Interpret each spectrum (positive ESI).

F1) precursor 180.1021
55.0547: 1% C4H7+
67.0546: 2% C5H7+
70.9421: 1%
79.0544: 3% C6H7+
83.0492: 2% C5H7O+
93.0699: 2% C7H9+
95.0856: 3% C7H11+
105.0336: 1% C7H5O+
105.0702: 2% C8H9+
107.0858: 2% C8H11+
110.0968: 2% C7H12N+
111.9685: 14%
112.9669: 2%
119.0856: 2% C9H11+
120.0811: 12% C8H10N+
121.0649: 2% C8H9O+
121.0889: 9% C8H11N+•
121.1013: 4% C9H13+
123.0806: 23% C8H11O+
129.9794: 3%
134.0966: 5% C9H12N+
135.0808: 2% C9H11O+
135.1171: 3%
136.0761: 22% C8H10NO+
136.1126: 4% C9H14N+
138.0916: 15% C8H12NO+
139.9636: 5%
145.1017: 2%
157.9740: 1%
162.0913: 6% C10H12NO+
162.0971: 1%
163.1116: 2%
164.0706: 30% C9H10NO2+
174.9852: 2%
180.1021: 100% precursor
Identity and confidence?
Ion formula C10H14NO2+; adduct and structure open. Observed at 3.3 min.

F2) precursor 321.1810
55.0547: 10% C4H7+
83.0856: 17% C6H11+
108.0809: 59% C7H10N+
109.0843: 4%
126.0916: 43% C7H12NO+
127.0949: 4%
134.0967: 4% C9H12N+
136.0760: 18% C8H10NO+
150.0915: 76% C9H12NO+
151.0948: 8%
168.1020: 100% C9H14NO2+
169.1053: 10%
178.0865: 56% C10H12NO2+
179.0898: 6%
196.0973: 27% C10H14NO3+
233.1649: 6% C14H21N2O+
275.1754: 36% C16H23N2O2+
276.1790: 7%
293.1859: 7% C16H25N2O3+
303.1703: 32% C17H23N2O3+
304.1737: 7%
321.1811: 10% precursor
Identity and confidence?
C17H25N2O4+; most likely C17H24N2O4 as [M+H]+. No structure assigned. Observed at 3.3 min.

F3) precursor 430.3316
81.0337: 3% C5H5O+
86.0965: 2% C5H12N+
95.0855: 2% C7H11+
100.0757: 5% C5H10NO+
107.0856: 2% C8H11+
110.0602: 1% C6H8NO+
116.0707: 2% C5H10NO2+
128.0708: 32% C6H10NO2+
129.0742: 2%
140.1074: 3% C8H14NO+
147.1171: 2% C11H15+
156.1020: 1% C8H14NO2+
161.1326: 4% C12H17+
166.0862: 2% C9H12NO2+
180.1021: 2% C10H14NO2+
255.2106: 3% C19H27+
273.2206: 3%
430.3315: 100% precursor
Best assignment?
C27H44NO3+; most likely C27H43NO3 as [M+H]+. No structure assigned. Observed at 3.4 min.

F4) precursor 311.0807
92.0494: 13% C6H6N+
108.0444: 30% C6H6NO+
155.0690: 5%
156.0114: 63% C6H6NO2S+
156.0767: 72% C6H10N3O2+
157.0148: 4%
157.0799: 4%
218.0230: 11% C6H8N3O4S+
245.1032: 18% C12H13N4O2+
311.0807: 100% precursor
What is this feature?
Level 2: Sulfadimethoxine | C12H14N4O4S | [M+H]+ | COc1cc(NS(=O)(=O)c2ccc(N)cc2)nc(OC)n1 Could also be Sulfadoxine (COc1ncnc(NS(=O)(=O)c2ccc(N)cc2)c1OC). Observed at 3.4 min.

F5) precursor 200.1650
55.0548: 6% C4H7+
67.0546: 43% C5H7+
69.0702: 20% C5H9+
71.0494: 24% C4H7O+
74.0968: 10%
81.0700: 100% C6H9+
82.0735: 10%
83.0858: 9% C6H11+
85.0649: 57% C5H9O+
86.0965: 28%
88.9686: 7%
91.0543: 9% C7H7+
95.0856: 86% C7H11+
97.0650: 12% C6H9O+
99.0806: 10% C6H11O+
105.0700: 13% C8H9+
107.0859: 10% C8H11+
119.0857: 18% C9H11+
121.1014: 13% C9H13+
123.0809: 8% C8H11O+
123.1169: 13% C9H15+
128.1439: 12%
128.9510: 27%
131.9745: 18%
132.1023: 11%
135.9459: 10%
137.1330: 10% C10H17+
146.9618: 8%
147.1170: 56% C11H15+
158.9616: 9%
159.9694: 10%
165.1275: 38% C11H17O+
170.1781: 9%
172.0762: 8%
183.1382: 18% C11H19O2+
200.1653: 8% precursor
Identity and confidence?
Ion formula C11H22NO2+; adduct and structure open. Observed at 3.5 min.

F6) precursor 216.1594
57.0703: 14% C4H9+
85.0649: 10% C5H9O+
86.0965: 100% C5H12N+
87.0998: 6%
132.1022: 42% C6H14NO2+
170.1540: 7% C10H20NO+
What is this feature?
C11H22NO3+; most likely C11H21NO3 as [M+H]+. No structure assigned. Observed at 3.5 min.
Structure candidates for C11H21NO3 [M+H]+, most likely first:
  4-methyl-2-(3-methylbutanoylamino)pentanoic acid, CC(C)CC(=O)NC(CC(C)C)C(=O)O (in silico) 5%
  4-methyl-2-(2-methylbutanoylamino)pentanoic acid, CCC(C)C(=O)NC(CC(C)C)C(=O)O 5%
  other 90%

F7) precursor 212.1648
55.0547: 16% C4H7+
57.0703: 10% C4H9+
67.0545: 19% C5H7+
69.0702: 37% C5H9+
70.0654: 9% C4H8N+
71.0858: 9% C5H11+
72.0811: 13%
81.0701: 45% C6H9+
83.0856: 43% C6H11+
88.0758: 28% C4H10NO+
93.0698: 35% C7H9+
95.0855: 33% C7H11+
97.0648: 22% C6H9O+
99.0805: 10% C6H11O+
100.0757: 10%
107.0856: 35% C8H11+
109.1012: 21% C8H13+
111.0807: 26% C7H11O+
114.0914: 10% C6H12NO+
121.1013: 28% C9H13+
124.1123: 10% C8H14N+
126.0916: 13%
135.1170: 18% C10H15+
137.0963: 22%
149.1326: 85% C11H17+
150.1361: 11%
154.1590: 14%
159.1168: 18% C12H15+
166.1591: 63% C11H20N+
167.1430: 20% C11H19O+
168.1383: 20%
177.1277: 12%
184.1700: 14%
190.0811: 10%
195.1386: 18%
212.1647: 100% precursor
Best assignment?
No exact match. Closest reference: Dodecanedioic acid, O=C(O)CCCCCCCCCCC(=O)O ([M+H-H2O]+ 213.1485), shifted by -0.9840 (+HN -O). 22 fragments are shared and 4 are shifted. Ion formula C12H22NO2+. The formula is firmer than the structure. Observed at 3.6 min.

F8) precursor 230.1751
69.0702: 5% C5H9+
81.0700: 7% C6H9+
83.0856: 9% C6H11+
93.0699: 7% C7H9+
95.0855: 4% C7H11+
97.0649: 8% C6H9O+
107.0856: 6% C8H11+
109.1012: 4% C8H13+
111.0806: 5% C7H11O+
121.1014: 8% C9H13+
137.0963: 6% C9H13O+
149.1326: 22% C11H17+
159.1169: 5% C12H15+
166.1591: 25% C11H20N+
167.1431: 9% C11H19O+
167.1625: 4%
177.1277: 8% C12H17O+
184.1701: 6% C11H22NO+
194.1543: 11% C12H20NO+
195.1384: 15% C12H19O2+
212.1647: 100% C12H22NO2+
213.1681: 17%
Annotation?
C12H24NO3+; most likely C12H23NO3 as [M+H]+. No structure assigned. Observed at 3.6 min.
Structure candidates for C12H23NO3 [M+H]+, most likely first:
  12-amino-12-oxododecanoic acid, NC(=O)CCCCCCCCCCC(=O)O (in silico) 21%
  other 79%

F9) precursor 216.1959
55.0547: 9% C4H7+
57.0703: 23% C4H9+
69.0702: 10% C5H9+
81.0700: 14% C6H9+
83.0856: 20% C6H11+
85.0649: 16% C5H9O+
86.0965: 100% C5H12N+
87.0998: 7%
93.0699: 5% C7H9+
95.0855: 7% C7H11+
97.0648: 7% C6H9O+
97.1012: 14% C7H13+
107.0856: 12% C8H11+
111.0805: 6% C7H11O+
121.1013: 10% C9H13+
125.0963: 5%
132.1022: 61% C6H14NO2+
133.1055: 5%
163.1481: 33% C12H19+
164.1516: 5%
181.1589: 19% C12H21O+
198.1857: 8% C12H24NO+
What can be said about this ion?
Ion formula C12H26NO2+; adduct and structure open. Observed at 3.6 min.

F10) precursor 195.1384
67.0546: 10% C5H7+
73.0287: 11% C3H5O2+
79.0544: 9% C6H7+
81.0701: 10% C6H9+
83.0855: 13% C6H11+
83.9299: 18%
85.9455: 15%
89.0597: 44%
91.8891: 16%
93.0700: 20% C7H9+
95.0856: 21% C7H11+
105.0700: 10% C8H9+
107.0856: 14% C8H11+
108.0809: 11%
109.1015: 13% C8H13+
111.0808: 12% C7H11O+
113.9639: 22%
119.0858: 19% C9H11+
121.1013: 81% C9H13+
123.0804: 10% C8H11O+
125.9645: 18%
126.9723: 20%
131.9512: 27%
131.9747: 10%
133.0862: 15%
135.0444: 12%
135.1172: 39% C10H15+
137.0965: 100% C9H13O+
139.0757: 9% C8H11O2+
149.1325: 27% C11H17+
149.9615: 31%
153.1389: 21%
172.9777: 29%
177.1275: 20% C12H17O+
178.0867: 11%
195.1384: 28% precursor
What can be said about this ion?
Ion formula C12H19O2+; adduct and structure open. Observed at 3.6 min.

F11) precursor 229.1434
67.0546: 8% C5H7+
69.0702: 6% C5H9+
81.0701: 25% C6H9+
91.0542: 11% C7H7+
93.0700: 7% C7H9+
95.0855: 6% C7H11+
97.0649: 6% C6H9O+
105.0700: 18% C8H9+
107.0856: 8% C8H11+
109.0649: 5% C7H9O+
119.0858: 20% C9H11+
121.1014: 23% C9H13+
123.1170: 20% C9H15+
133.1016: 6% C10H13+
137.0964: 10% C9H13O+
147.1171: 100% C11H15+
148.1204: 15%
149.1326: 10% C11H17+
157.1012: 15% C12H13+
165.1275: 44% C11H17O+
166.1307: 6%
175.1120: 22% C12H15O+
177.1276: 11%
193.1225: 9% C12H17O2+
195.1385: 25%
211.1329: 9% C12H19O3+
212.1647: 6%
229.1435: 93% precursor
Best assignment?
Ion formula C12H21O4+; adduct and structure open. Observed at 3.7 min.

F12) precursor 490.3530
70.0655: 28% C4H8N+
81.0701: 5% C6H9+
93.0700: 6% C7H9+
100.0758: 12% C5H10NO+
107.0857: 5% C8H11+
110.0601: 7% C6H8NO+
119.0857: 6% C9H11+
120.0809: 5% C8H10N+
121.0650: 19% C8H9O+
121.1013: 5% C9H13+
133.1014: 6% C10H13+
135.1171: 6% C10H15+
145.1014: 7% C11H13+
147.0808: 6% C10H11O+
147.1171: 12% C11H15+
156.1020: 6% C8H14NO2+
159.1169: 7% C12H15+
161.0962: 13% C11H13O+
161.1326: 37% C12H17+
162.1359: 6%
165.0912: 9% C10H13O2+
178.1229: 7% C11H16NO+
179.1068: 5% C11H15O2+
180.1022: 10% C10H14NO2+
255.2108: 35% C19H27+
256.2140: 7%
273.2214: 71% C19H29O+
274.2248: 16%
383.2946: 29% C26H39O2+
384.2980: 8%
412.3211: 25% C27H42NO2+
413.3248: 10%
430.3318: 100% C27H44NO3+
431.3351: 34%
472.3420: 6% C29H46NO4+
490.3528: 54% precursor
What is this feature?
Ion formula C29H48NO5+; adduct and structure open. Observed at 3.7 min.

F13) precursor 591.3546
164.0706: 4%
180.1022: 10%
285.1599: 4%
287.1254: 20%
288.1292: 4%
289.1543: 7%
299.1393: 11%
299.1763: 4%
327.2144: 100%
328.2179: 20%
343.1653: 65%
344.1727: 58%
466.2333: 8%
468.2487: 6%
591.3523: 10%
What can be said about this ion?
Unassigned. Observed at 3.8 min.

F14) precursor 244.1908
81.0700: 10% C6H9+
83.0856: 9% C6H11+
95.0855: 8% C7H11+
97.1012: 6% C7H13+
107.0856: 7% C8H11+
121.1013: 6% C9H13+
163.1481: 15% C12H19+
173.1327: 4% C13H17+
180.1748: 31% C12H22N+
181.1588: 6% C12H21O+
181.1782: 4%
198.1857: 5% C12H24NO+
208.1698: 13% C13H22NO+
226.1801: 100% C13H24NO2+
227.1835: 15%
Identity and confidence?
C13H26NO3+; most likely C13H25NO3 as [M+H]+. No structure assigned. Observed at 3.8 min.
Structure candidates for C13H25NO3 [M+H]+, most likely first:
  13-amino-13-oxotridecanoic acid, NC(=O)CCCCCCCCCCCC(=O)O (in silico) 21%
  other 79%

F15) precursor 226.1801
55.0547: 16% C4H7+
57.0704: 13% C4H9+
67.0546: 14% C5H7+
69.0702: 16% C5H9+
71.0858: 7% C5H11+
79.0544: 8% C6H7+
81.0700: 42% C6H9+
83.0856: 40% C6H11+
90.9767: 6%
93.0699: 15% C7H9+
95.0855: 33% C7H11+
97.0649: 11% C6H9O+
97.1012: 23% C7H13+
100.0757: 9% C5H10NO+
107.0856: 28% C8H11+
109.1013: 11% C8H13+
110.0966: 7% C7H12N+
111.0806: 11% C7H11O+
114.0915: 8% C6H12NO+
121.1014: 25% C9H13+
124.1123: 10% C8H14N+
125.0964: 6% C8H13O+
131.0858: 7%
135.1171: 7% C10H15+
138.1280: 8% C9H16N+
149.1327: 6%
163.1481: 48% C12H19+
164.1517: 6%
173.1327: 13%
180.1749: 94% C12H22N+
181.1590: 16% C12H21O+
181.1782: 13%
198.1856: 12%
208.1698: 21%
209.1539: 23%
226.1801: 100% precursor
Identity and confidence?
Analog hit: FA 13:1;O2 | [M+H-H2O]+ | delta -0.9840 | +HN -O. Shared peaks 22, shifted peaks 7. Ion formula C13H24NO2+. Reads as O replaced by NH (such as acid to amide). The scaffold is a hypothesis. Co-elutes with F14, which gives this ion as a fragment: possibly formed in the source. Observed at 3.8 min.

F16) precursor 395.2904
58.0656: 5% C3H8N+
67.0546: 10% C5H7+
69.0702: 4% C5H9+
70.0654: 100% C4H8N+
81.0701: 10% C6H9+
87.0918: 46% C4H11N2+
88.0758: 13% C4H10NO+
95.0855: 7% C7H11+
109.1013: 7% C8H13+
119.0858: 5% C9H11+
123.1170: 6% C9H15+
147.0807: 10% C10H11O+
151.0754: 5% C9H11O2+
163.0755: 7% C10H11O2+
175.0759: 4% C11H11O2+
245.1897: 9% C17H25O+
255.1748: 5%
273.1853: 6%
330.2426: 12% C21H32NO2+
359.2697: 31% C22H35N2O2+
360.2526: 7% C22H34NO3+
360.2718: 8%
377.2800: 43% C22H37N2O3+
378.2834: 11%
395.2910: 19% precursor
Which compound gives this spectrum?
C22H39N2O4+; most likely C22H38N2O4 as [M+H]+. No structure assigned. Observed at 3.8 min.

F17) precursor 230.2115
55.0547: 24% C4H7+
57.0703: 22% C4H9+
67.0545: 11% C5H7+
69.0702: 62% C5H9+
71.0858: 21% C5H11+
79.0544: 9% C6H7+
81.0700: 50% C6H9+
83.0857: 50% C6H11+
85.0649: 10% C5H9O+
85.1013: 8% C6H13+
86.0965: 34% C5H12N+
93.0699: 20% C7H9+
95.0855: 58% C7H11+
97.0649: 21% C6H9O+
97.1012: 57% C7H13+
99.0804: 8% C6H11O+
100.0757: 10% C5H10NO+
107.0857: 29% C8H11+
109.1013: 17% C8H13+
111.0806: 24% C7H11O+
111.1169: 18% C8H15+
114.0916: 8% C6H12NO+
115.0756: 7% C6H11O2+
121.1014: 57% C9H13+
125.0963: 21% C8H13O+
132.1022: 19% C6H14NO2+
135.1171: 38% C10H15+
139.1120: 22%
153.1274: 7% C10H17O+
177.1640: 100% C13H21+
178.1673: 15%
195.1748: 60% C13H23O+
196.1779: 7%
212.2011: 27% C13H26NO+
213.1852: 7% C13H25O2+
230.2114: 17% precursor
Which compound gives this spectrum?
Ion formula C13H28NO2+; adduct and structure open. Observed at 3.9 min.

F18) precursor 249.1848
55.0185: 6% C3H3O+
59.0496: 11% C3H7O+
67.0547: 23% C5H7+
79.0544: 30% C6H7+
81.0702: 25% C6H9+
91.8896: 11%
93.0699: 35% C7H9+
95.0857: 27% C7H11+
107.0855: 47% C8H11+
109.0652: 7% C7H9O+
109.1013: 10% C8H13+
119.0861: 13% C9H11+
120.0811: 13%
121.1014: 85% C9H13+
122.1048: 9%
123.0807: 8% C8H11O+
123.1173: 7% C9H15+
131.0861: 13% C10H11+
133.1017: 12% C10H13+
135.0812: 7% C9H11O+
135.1174: 31% C10H15+
137.0968: 17% C9H13O+
147.1170: 10% C11H15+
149.0961: 13% C10H13O+
149.1326: 8% C11H17+
151.1121: 11% C10H15O+
153.0913: 11% C9H13O2+
161.1336: 6% C12H17+
167.1434: 11% C11H19O+
171.1176: 7% C13H15+
185.1539: 12% C11H21O2+
213.1645: 8% C16H21+
231.1747: 14% C16H23O+
234.7993: 8%
247.1860: 7%
249.1850: 100% precursor
What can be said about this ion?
Level 4: C16H25O2+. Observed at 3.9 min.
